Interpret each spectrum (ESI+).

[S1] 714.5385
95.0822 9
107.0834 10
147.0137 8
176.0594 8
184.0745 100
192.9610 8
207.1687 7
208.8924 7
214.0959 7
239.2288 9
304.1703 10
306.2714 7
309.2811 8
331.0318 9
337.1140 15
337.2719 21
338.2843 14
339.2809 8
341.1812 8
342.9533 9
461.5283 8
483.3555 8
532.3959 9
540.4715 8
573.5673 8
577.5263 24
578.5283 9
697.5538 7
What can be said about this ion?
Lipid: PC O-32:3 (C40H76NO7P, [M+H]+). tR 482 s.
Peak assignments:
  304.1703 C21H22NO+
  337.2719 C21H37O3+
  338.2843 C24H36N+

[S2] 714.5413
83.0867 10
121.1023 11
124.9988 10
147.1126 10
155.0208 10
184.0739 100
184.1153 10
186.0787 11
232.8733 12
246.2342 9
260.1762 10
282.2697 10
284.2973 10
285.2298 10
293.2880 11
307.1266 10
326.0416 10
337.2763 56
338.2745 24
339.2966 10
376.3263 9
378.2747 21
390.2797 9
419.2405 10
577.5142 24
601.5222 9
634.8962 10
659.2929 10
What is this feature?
Level 3: PC O-32:3 | C40H76NO7P | [M+H]+. tR 517 s.
Peak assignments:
  121.1023 C9H13+
  124.9988 C2H6O4P+
  155.0208 C6H5NO4+•
  378.2747 C19H41NO4P+
  390.2797 C27H36NO+
  601.5222 C39H69O4+

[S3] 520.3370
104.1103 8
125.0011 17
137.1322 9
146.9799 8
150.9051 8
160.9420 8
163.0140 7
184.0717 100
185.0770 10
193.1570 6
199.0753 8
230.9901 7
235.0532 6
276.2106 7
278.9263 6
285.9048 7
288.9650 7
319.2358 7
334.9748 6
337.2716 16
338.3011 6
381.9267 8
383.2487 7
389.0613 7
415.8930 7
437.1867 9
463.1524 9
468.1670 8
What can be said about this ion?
Composition C26H51NO7P+; not identified further. tR 382 s.
Peak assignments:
  137.1322 C10H17+
  199.0753 C13H11O2+
  337.2716 C21H37O3+

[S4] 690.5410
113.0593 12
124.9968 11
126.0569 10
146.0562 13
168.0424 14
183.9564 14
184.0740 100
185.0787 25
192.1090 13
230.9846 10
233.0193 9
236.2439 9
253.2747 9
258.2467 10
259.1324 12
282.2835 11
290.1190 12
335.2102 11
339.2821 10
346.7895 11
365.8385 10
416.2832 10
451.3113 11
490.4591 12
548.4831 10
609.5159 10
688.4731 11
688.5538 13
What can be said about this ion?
Level 3: PC O-30:1 | C38H76NO7P | [M+H]+. tR 591 s.
Peak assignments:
  113.0593 C6H9O2+
  168.0424 C4H11NO4P+
  233.0193 C8H10O6P+
  259.1324 C16H19O3+
  335.2102 C19H29NO4+•
  490.4591 C32H60NO2+
  548.4831 C31H67NO4P+

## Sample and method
Organism or sample type: Homo sapiens
MS platform: maXis
Method: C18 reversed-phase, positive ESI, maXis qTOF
Material: sputum
Dataset: Cross Sectional CF Sputum Samples
